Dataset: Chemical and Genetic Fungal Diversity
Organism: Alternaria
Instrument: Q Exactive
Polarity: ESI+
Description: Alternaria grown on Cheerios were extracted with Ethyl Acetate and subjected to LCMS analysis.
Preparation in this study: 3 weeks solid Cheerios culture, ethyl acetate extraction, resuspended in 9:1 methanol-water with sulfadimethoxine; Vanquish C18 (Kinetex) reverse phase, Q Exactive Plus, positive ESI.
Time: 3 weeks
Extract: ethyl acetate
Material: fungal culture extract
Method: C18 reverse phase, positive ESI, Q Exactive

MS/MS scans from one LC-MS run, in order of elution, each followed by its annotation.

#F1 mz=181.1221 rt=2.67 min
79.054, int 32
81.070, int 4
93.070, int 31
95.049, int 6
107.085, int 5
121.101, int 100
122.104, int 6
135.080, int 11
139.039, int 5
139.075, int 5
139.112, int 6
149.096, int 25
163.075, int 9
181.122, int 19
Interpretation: Assigned ions: 149.096 C10H13O+, 139.112 C9H15O+, 135.080 C9H11O+, 95.049 C6H7O+, 93.070 C7H9+, 79.054 C6H7+. Ion formula C11H17O2+; adduct and structure open.

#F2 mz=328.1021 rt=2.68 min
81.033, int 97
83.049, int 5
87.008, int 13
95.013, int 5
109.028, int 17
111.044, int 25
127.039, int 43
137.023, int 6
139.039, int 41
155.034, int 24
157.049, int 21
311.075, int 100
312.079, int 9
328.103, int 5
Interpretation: Main product ions: 311.075 C14H15O8+, 155.034 C7H7O4+, 139.039 C7H7O3+, 127.039 C6H7O3+, 111.044 C6H7O2+, 81.033 C5H5O+. C14H18NO8+; most likely C14H14O8 as [M+NH4]+. No structure assigned.

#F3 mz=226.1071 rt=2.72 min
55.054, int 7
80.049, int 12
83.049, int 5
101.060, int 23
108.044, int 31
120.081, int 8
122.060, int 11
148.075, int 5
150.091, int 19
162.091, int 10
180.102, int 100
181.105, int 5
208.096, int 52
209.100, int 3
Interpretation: Fragments: 208.096 C11H14NO3+, 180.102 C10H14NO2+, 150.091 C9H12NO+, 108.044 C6H6NO+, 101.060 C5H9O2+, 80.049 C5H6N+. C11H16NO4+; most likely C11H15NO4 as [M+H]+. No structure assigned.
Chance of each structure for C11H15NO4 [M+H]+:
5-[2-formyl-5-(hydroxymethyl)pyrrol-1-yl]pentanoic acid, O=Cc1ccc(CO)n1CCCCC(=O)O (in silico) (0.11)
other (0.89)

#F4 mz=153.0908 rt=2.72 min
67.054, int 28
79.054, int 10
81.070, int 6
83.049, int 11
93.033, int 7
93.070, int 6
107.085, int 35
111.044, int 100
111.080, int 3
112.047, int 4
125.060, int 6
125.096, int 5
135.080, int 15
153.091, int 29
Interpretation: Main product ions: 111.044 C6H7O2+, 107.085 C8H11+. Ion formula C9H13O2+; adduct and structure open.

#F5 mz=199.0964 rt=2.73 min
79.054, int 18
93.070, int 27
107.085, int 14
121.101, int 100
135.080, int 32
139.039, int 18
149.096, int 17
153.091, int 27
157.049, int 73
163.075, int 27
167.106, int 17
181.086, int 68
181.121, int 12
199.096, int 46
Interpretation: Peaks explained: 181.086 C10H13O3+, 163.075 C10H11O2+, 157.049 C7H9O4+, 153.091 C9H13O2+, 135.080 C9H11O+, 93.070 C7H9+. Ion formula C10H15O4+; adduct and structure open.

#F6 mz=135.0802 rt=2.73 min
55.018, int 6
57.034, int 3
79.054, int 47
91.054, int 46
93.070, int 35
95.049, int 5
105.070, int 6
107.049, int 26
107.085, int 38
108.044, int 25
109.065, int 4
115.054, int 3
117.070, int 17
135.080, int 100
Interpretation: Assigned ions: 107.085 C8H11+, 91.054 C7H7+, 79.054 C6H7+. Ion formula C9H11O+; adduct and structure open. Possibly an in-source product of F5.

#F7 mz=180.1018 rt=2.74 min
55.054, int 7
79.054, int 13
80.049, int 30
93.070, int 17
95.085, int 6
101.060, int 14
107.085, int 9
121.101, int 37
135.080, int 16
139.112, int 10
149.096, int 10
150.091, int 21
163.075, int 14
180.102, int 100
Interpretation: Fragment formulas: 150.091 C9H12NO+, 80.049 C5H6N+. Ion formula C10H14NO2+; adduct and structure open.

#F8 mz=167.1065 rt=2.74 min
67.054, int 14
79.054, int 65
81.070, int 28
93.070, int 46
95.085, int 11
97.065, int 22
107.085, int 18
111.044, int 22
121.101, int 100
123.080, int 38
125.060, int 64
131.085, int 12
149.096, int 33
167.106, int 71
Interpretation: Fragment formulas: 149.096 C10H13O+, 125.060 C7H9O2+, 123.080 C8H11O+, 93.070 C7H9+, 81.070 C6H9+, 79.054 C6H7+. Ion formula C10H15O2+; adduct and structure open. Co-elutes with F5, which gives this ion as a fragment: possibly formed in the source.

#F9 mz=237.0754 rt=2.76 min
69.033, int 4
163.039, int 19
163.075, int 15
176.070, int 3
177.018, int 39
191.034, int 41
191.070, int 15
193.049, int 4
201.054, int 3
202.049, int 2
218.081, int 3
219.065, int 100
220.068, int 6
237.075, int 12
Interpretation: C12H13O5+; most likely C12H12O5 as [M+H]+. No structure assigned. Likely class: Isocoumarins and derivatives.
Chance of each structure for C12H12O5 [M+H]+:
Orthosporin, CC(O)Cc1cc2cc(O)cc(O)c2c(=O)o1 (0.57)
other (0.43)

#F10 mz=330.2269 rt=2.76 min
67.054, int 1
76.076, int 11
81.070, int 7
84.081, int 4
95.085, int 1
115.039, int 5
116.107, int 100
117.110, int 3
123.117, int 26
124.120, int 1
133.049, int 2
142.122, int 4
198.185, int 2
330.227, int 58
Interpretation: Main product ions: 123.117 C9H15+, 116.107 C6H14NO+, 115.039 C5H7O3+, 84.081 C5H10N+, 81.070 C6H9+, 76.076 C3H10NO+. C17H32NO5+; most likely C17H31NO5 as [M+H]+. No structure assigned. Likely class: Fatty Acyls.
Chance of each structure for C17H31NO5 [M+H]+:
COCCN1C(C)(C)CC(OC(=O)CCCC(=O)O)CC1(C)C (in silico) (0.09)
COCCN1C(C)(C)CC(OC(=O)CCC(=O)OC)CC1(C)C (in silico) (0.06)
other (0.85)

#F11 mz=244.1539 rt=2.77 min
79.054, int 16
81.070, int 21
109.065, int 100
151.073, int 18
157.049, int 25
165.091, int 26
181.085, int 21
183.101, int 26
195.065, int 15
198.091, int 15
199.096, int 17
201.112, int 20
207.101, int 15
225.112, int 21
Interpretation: Peaks explained: 183.101 C10H15O3+, 165.091 C10H13O2+, 157.049 C7H9O4+, 109.065 C7H9O+. C12H22NO4+; most likely C12H18O4 as [M+NH4]+. No structure assigned.

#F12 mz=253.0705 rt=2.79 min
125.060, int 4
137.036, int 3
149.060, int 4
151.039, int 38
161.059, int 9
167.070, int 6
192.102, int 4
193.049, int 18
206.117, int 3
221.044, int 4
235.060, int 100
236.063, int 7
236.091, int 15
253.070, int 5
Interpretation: Fragments: 235.060 C12H11O5+, 151.039 C8H7O3+. C12H13O6+; most likely C12H12O6 as [M+H]+. No structure assigned.
Chance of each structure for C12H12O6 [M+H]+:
Cc1cc(O)cc2c1C(=O)CC(O)(CC(=O)O)O2 (in silico) (0.10)
5-(2,4-dihydroxy-6-methylphenyl)-3,5-dioxopentanoic acid, Cc1cc(O)cc(O)c1C(=O)CC(=O)CC(=O)O (0.06)
CC1(O)CC(=O)c2c(CC(=O)O)cc(O)cc2O1 (in silico) (0.06)
other (0.78)
